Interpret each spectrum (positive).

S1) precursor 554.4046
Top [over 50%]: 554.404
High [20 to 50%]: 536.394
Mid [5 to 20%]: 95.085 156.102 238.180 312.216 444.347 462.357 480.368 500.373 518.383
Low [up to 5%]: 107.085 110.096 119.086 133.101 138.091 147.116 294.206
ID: Ion C31H56NO7+, likely [M+H]+ of C31H55NO7; structure open. It comes off at 506 s.
Peaks:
- 95.085 C7H11+
- 107.085 C8H11+
- 110.096 C7H12N+
- 119.086 C9H11+
- 138.091 C8H12NO+
- 147.116 C11H15+
- 156.102 C8H14NO2+
- 238.180 C14H24NO2+
- 294.206 C17H28NO3+
- 312.216 C17H30NO4+
- 444.347 C28H46NO3+
- 462.357 C28H48NO4+ loss of C3H8O3
- 480.368 C28H50NO5+ loss of C3H6O2
- 500.373 C31H50NO4+ loss of 3 H2O
- 518.383 C31H52NO5+ loss of 2 H2O
- 536.394 C31H54NO6+ loss of H2O
- 554.404 C31H56NO7+ precursor

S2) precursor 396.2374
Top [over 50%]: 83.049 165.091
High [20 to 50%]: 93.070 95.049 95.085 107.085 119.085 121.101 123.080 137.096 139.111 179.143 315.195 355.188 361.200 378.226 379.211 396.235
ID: The ion is C21H34NO6+. It comes off at 523 s.
Peaks:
- 83.049 C5H7O+
- 93.070 C7H9+
- 95.049 C6H7O+
- 95.085 C7H11+
- 107.085 C8H11+
- 119.085 C9H11+
- 123.080 C8H11O+
- 137.096 C9H13O+
- 139.111 C9H15O+
- 165.091 C10H13O2+
- 179.143 C12H19O+
- 315.195 C20H27O3+ loss of CH7NO3
- 361.200 C21H29O5+ loss of H2O + NH3
- 378.226 C21H32NO5+ loss of H2O
- 379.211 C21H31O6+ loss of NH3
- 396.235 C21H34NO6+ precursor

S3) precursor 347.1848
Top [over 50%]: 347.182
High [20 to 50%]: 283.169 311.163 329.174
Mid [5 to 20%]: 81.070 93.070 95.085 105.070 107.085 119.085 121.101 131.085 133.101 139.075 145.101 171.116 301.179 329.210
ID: Unassigned. It comes off at 519 s.

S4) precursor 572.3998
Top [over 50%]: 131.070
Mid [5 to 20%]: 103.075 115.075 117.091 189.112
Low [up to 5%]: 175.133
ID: Ion C27H58NO11+, likely [M+NH4]+ of C27H54O11; structure open. Likely class: Organooxygen compounds. It comes off at 514 s.
Structure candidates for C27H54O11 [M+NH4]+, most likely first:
- CC(O)COC(C)COC(C)COC(C)COC(C)COC(C)COC(C)COC(C)COC(C)C(=O)O (in silico): 21%
- CC(O)COC(C)COC(C)COC(C)C(=O)OC(C)COC(C)COC(C)COC(C)COC(C)CO: 6%
- CC(O)COC(C)COC(C)COC(C)COC(C)COC(C)COC(C)COC(C)COCCC(=O)O: 4%
- not listed: 69%
Peaks:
- 103.075 C5H11O2+
- 115.075 C6H11O2+
- 117.091 C6H13O2+
- 131.070 C6H11O3+
- 189.112 C9H17O4+

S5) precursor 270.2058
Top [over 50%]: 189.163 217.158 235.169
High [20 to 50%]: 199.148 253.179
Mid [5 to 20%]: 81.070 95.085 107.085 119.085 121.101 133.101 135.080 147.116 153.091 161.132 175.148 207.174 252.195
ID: Ion C15H28NO3+, likely [M+NH4]+ of C15H24O3; structure open. Likely class: Prenol lipids. It comes off at 515 s.
Peaks:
- 81.070 C6H9+
- 95.085 C7H11+
- 107.085 C8H11+
- 119.085 C9H11+
- 135.080 C9H11O+
- 147.116 C11H15+
- 153.091 C9H13O2+
- 161.132 C12H17+
- 175.148 C13H19+ loss of C2H9NO3
- 189.163 C14H21+ loss of CH7NO3
- 199.148 C15H19+ loss of H9NO3
- 207.174 C14H23O+ loss of CH5NO2
- 217.158 C15H21O+ loss of 2 H2O + NH3
- 235.169 C15H23O2+ loss of H2O + NH3
- 252.195 C15H26NO2+ loss of H2O
- 253.179 C15H25O3+ loss of NH3

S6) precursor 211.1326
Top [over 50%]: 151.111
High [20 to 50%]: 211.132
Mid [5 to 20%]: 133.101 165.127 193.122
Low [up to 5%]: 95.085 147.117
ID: Ion C12H19O3+, likely [M+H]+ of C12H18O3; structure open. It comes off at 522 s.
Structure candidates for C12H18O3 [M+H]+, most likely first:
- Jasmonic acid, CCC=CCC1C(=O)CCC1CC(=O)O: 21%
- CCCc1oc(CCC(=O)O)c(C)c1C (in silico): 9%
- not listed: 70%
Peaks:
- 151.111 C10H15O+ loss of C2H4O2
- 165.127 C11H17O+ loss of CH2O2
- 193.122 C12H17O2+ loss of H2O
- 211.132 C12H19O3+ precursor

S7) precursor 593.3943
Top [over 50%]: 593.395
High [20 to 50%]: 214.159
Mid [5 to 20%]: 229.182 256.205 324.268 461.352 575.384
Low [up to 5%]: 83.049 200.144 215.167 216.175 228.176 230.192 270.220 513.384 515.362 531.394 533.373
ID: Precursor ion composition C36H53N2O5+; no structure assigned. It comes off at 510 s.
Peaks:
- 83.049 C5H7O+
- 200.144 C14H18N+
- 214.159 C15H20N+
- 216.175 C15H22N+
- 229.182 C16H23N+•
- 256.205 C18H26N+
- 324.268 C23H34N+
- 461.352 C31H45N2O+
- 513.384 C35H49N2O+ loss of CH4O4
- 515.362 C34H47N2O2+ loss of C2H6O3
- 531.394 C35H51N2O2+ loss of CH2O3
- 533.373 C34H49N2O3+ loss of C2H4O2
- 575.384 C36H51N2O4+ loss of H2O
- 593.395 C36H53N2O5+ precursor

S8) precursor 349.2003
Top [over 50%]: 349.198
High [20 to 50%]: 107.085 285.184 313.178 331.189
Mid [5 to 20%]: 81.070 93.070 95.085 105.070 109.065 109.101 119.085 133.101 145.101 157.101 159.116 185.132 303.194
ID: Unknown. It comes off at 508 s.

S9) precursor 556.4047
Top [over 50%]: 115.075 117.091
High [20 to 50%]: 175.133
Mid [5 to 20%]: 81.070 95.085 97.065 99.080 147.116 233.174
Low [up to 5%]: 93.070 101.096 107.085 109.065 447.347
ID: Ion C27H58NO10+, likely [M+NH4]+ of C27H54O10; structure open. It comes off at 524 s.
Peaks:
- 81.070 C6H9+
- 95.085 C7H11+
- 97.065 C6H9O+
- 99.080 C6H11O+
- 107.085 C8H11+
- 109.065 C7H9O+
- 115.075 C6H11O2+
- 117.091 C6H13O2+
- 147.116 C11H15+
- 175.133 C9H19O3+
- 233.174 C12H25O4+

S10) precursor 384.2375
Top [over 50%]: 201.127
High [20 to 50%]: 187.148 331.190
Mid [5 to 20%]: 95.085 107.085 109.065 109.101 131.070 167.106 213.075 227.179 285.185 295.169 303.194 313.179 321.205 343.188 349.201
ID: Ion C20H34NO6+, likely [M+NH4]+ of C20H30O6; structure open. It comes off at 515 s.
Peaks:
- 95.085 C7H11+
- 107.085 C8H11+
- 109.065 C7H9O+
- 109.101 C8H13+
- 131.070 C6H11O3+
- 167.106 C10H15O2+
- 187.148 C14H19+
- 201.127 C14H17O+
- 213.075 C10H13O5+
- 227.179 C17H23+
- 285.185 C19H25O2+ loss of CH9NO4
- 295.169 C20H23O2+ loss of H11NO4
- 313.179 C20H25O3+ loss of H9NO3
- 321.205 C19H29O4+ loss of CH5NO2
- 331.190 C20H27O4+ loss of 2 H2O + NH3
- 349.201 C20H29O5+ loss of H2O + NH3

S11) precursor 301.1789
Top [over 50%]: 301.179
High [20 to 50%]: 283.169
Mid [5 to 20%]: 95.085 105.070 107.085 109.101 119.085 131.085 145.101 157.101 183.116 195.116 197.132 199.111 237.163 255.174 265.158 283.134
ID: The ion is C19H25O3+. It comes off at 510 s.
Peaks:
- 95.085 C7H11+
- 105.070 C8H9+
- 107.085 C8H11+
- 109.101 C8H13+
- 119.085 C9H11+
- 131.085 C10H11+
- 157.101 C12H13+
- 183.116 C14H15+
- 195.116 C15H15+
- 197.132 C15H17+
- 199.111 C14H15O+
- 237.163 C18H21+ loss of CH2O2 + H2O
- 255.174 C18H23O+ loss of CH2O2
- 265.158 C19H21O+ loss of 2 H2O
- 283.169 C19H23O2+ loss of H2O
- 301.179 C19H25O3+ precursor

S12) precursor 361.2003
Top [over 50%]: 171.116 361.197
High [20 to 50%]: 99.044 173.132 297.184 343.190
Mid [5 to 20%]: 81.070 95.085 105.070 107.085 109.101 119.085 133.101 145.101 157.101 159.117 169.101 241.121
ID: No annotation. It comes off at 505 s.

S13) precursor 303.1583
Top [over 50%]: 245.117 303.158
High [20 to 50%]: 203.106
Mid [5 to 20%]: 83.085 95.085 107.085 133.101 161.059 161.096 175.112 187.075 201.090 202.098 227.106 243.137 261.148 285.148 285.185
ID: The ion is C18H23O4+. It comes off at 523 s.
Peaks:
- 83.085 C6H11+
- 95.085 C7H11+
- 107.085 C8H11+
- 161.059 C10H9O2+
- 161.096 C11H13O+
- 175.112 C12H15O+
- 187.075 C12H11O2+
- 201.090 C13H13O2+
- 202.098 C13H14O2+•
- 203.106 C13H15O2+
- 227.106 C15H15O2+ loss of C3H8O2
- 243.137 C16H19O2+ loss of C2H4O2
- 245.117 C15H17O3+ loss of C3H6O
- 261.148 C16H21O3+ loss of C2H2O
- 285.148 C18H21O3+ loss of H2O
- 303.158 C18H23O4+ precursor

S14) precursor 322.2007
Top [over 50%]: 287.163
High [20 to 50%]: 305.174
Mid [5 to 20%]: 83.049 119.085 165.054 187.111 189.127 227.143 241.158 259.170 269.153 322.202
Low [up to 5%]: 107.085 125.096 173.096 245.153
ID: Ion C18H28NO4+, likely [M+NH4]+ of C18H24O4; structure open. It comes off at 506 s.
Structure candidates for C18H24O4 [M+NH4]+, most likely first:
- CC1=CC(=O)C(C)(CCC(=O)O)C2C3CC4CC12CC4(C)O3: 14%
- CC(C=CC1(O)C(C)=C(C2CC2)C(=O)CC1(C)C)=CC(=O)O: 13%
- C=CCC1=C(C)C(O)(C=CC(C)=CC(=O)O)C(C)(C)CC1=O: 6%
- CC12CCC34CC3(CC(=O)O)C(=O)CCC4C1(C)CCC2=O: 6%
- not listed: 61%
Peaks:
- 83.049 C5H7O+
- 107.085 C8H11+
- 119.085 C9H11+
- 165.054 C9H9O3+
- 187.111 C13H15O+
- 189.127 C13H17O+
- 227.143 C16H19O+ loss of C2H9NO3
- 241.158 C17H21O+ loss of CH7NO3
- 269.153 C18H21O2+ loss of 2 H2O + NH3
- 287.163 C18H23O3+ loss of H2O + NH3
- 305.174 C18H25O4+ loss of NH3
- 322.202 C18H28NO4+ precursor

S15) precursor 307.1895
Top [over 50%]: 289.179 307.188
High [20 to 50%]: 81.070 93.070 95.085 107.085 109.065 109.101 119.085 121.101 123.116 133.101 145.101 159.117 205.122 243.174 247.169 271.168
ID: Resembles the [M+H-H2O]+ spectrum of 12,15-dihydroxy-7-methyl-8-oxabicyclo[11.3.0]hexadeca-2,10-dien-9-one (CC1CCCC=CC2CC(O)CC2C(O)C=CC(=O)O1, m/z 263.1642); the precursor differs by +C2H4O. That gives C18H27O4+. The link is tentative. It comes off at 509 s.
Peaks:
- 81.070 C6H9+
- 93.070 C7H9+
- 95.085 C7H11+
- 107.085 C8H11+
- 109.101 C8H13+
- 119.085 C9H11+
- 123.116 C9H15+
- 243.174 C17H23O+ loss of CH2O2 + H2O
- 247.169 C16H23O2+ loss of C2H4O2
- 271.168 C18H23O2+ loss of 2 H2O
- 289.179 C18H25O3+ loss of H2O
- 307.188 C18H27O4+ precursor

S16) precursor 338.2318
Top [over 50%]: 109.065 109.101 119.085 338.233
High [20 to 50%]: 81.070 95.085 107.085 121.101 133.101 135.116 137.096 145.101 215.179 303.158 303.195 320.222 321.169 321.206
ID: The ion is C19H32NO4+. It comes off at 510 s.
Peaks:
- 81.070 C6H9+
- 95.085 C7H11+
- 107.085 C8H11+
- 109.065 C7H9O+
- 109.101 C8H13+
- 119.085 C9H11+
- 135.116 C10H15+
- 137.096 C9H13O+
- 215.179 C16H23+
- 303.195 C19H27O3+ loss of H2O + NH3
- 320.222 C19H30NO3+ loss of H2O
- 321.206 C19H29O4+ loss of NH3
- 338.233 C19H32NO4+ precursor

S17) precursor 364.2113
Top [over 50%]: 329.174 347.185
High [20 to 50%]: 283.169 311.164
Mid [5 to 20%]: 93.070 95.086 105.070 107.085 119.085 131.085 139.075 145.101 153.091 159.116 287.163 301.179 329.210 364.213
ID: Ion C20H30NO5+, likely [M+NH4]+ of C20H26O5; structure open. It comes off at 519 s.
Peaks:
- 93.070 C7H9+
- 95.086 C7H11+
- 105.070 C8H9+
- 107.085 C8H11+
- 119.085 C9H11+
- 131.085 C10H11+
- 139.075 C8H11O2+
- 153.091 C9H13O2+
- 283.169 C19H23O2+ loss of CH7NO3
- 287.163 C18H23O3+ loss of C2H7NO2
- 301.179 C19H25O3+ loss of CH5NO2
- 311.164 C20H23O3+ loss of 2 H2O + NH3
- 329.174 C20H25O4+ loss of H2O + NH3
- 347.185 C20H27O5+ loss of NH3
- 364.213 C20H30NO5+ precursor

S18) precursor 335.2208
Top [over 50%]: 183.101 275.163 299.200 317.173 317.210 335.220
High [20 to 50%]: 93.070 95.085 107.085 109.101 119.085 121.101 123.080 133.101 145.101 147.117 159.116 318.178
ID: The ion is C20H31O4+. It comes off at 508 s.
Peaks:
- 93.070 C7H9+
- 95.085 C7H11+
- 107.085 C8H11+
- 109.101 C8H13+
- 119.085 C9H11+
- 123.080 C8H11O+
- 147.117 C11H15+
- 183.101 C10H15O3+
- 275.163 C17H23O3+ loss of C3H8O
- 299.200 C20H27O2+ loss of 2 H2O
- 317.210 C20H29O3+ loss of H2O
- 335.220 C20H31O4+ precursor

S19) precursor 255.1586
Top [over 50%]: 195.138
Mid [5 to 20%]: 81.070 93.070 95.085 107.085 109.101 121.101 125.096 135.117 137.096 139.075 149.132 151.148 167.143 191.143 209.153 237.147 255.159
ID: The ion is C14H23O4+. It comes off at 505 s.
Peaks:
- 81.070 C6H9+
- 93.070 C7H9+
- 95.085 C7H11+
- 107.085 C8H11+
- 109.101 C8H13+
- 125.096 C8H13O+
- 135.117 C10H15+
- 137.096 C9H13O+
- 139.075 C8H11O2+
- 149.132 C11H17+
- 151.148 C11H19+
- 167.143 C11H19O+ loss of C3H4O3
- 191.143 C13H19O+ loss of CH2O2 + H2O
- 195.138 C12H19O2+ loss of C2H4O2
- 209.153 C13H21O2+ loss of CH2O2
- 237.147 C14H21O3+ loss of H2O
- 255.159 C14H23O4+ precursor

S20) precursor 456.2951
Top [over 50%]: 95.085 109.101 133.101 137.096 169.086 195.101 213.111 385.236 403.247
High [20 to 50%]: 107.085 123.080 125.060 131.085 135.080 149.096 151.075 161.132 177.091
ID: Ion C24H42NO7+, likely [M+NH4]+ of C24H38O7; structure open. It comes off at 522 s.
Peaks:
- 95.085 C7H11+
- 107.085 C8H11+
- 109.101 C8H13+
- 123.080 C8H11O+
- 125.060 C7H9O2+
- 131.085 C10H11+
- 135.080 C9H11O+
- 137.096 C9H13O+
- 149.096 C10H13O+
- 151.075 C9H11O2+
- 161.132 C12H17+
- 169.086 C9H13O3+
- 177.091 C11H13O2+
- 195.101 C11H15O3+
- 213.111 C11H17O4+
- 385.236 C24H33O4+ loss of H9NO3
- 403.247 C24H35O5+ loss of 2 H2O + NH3
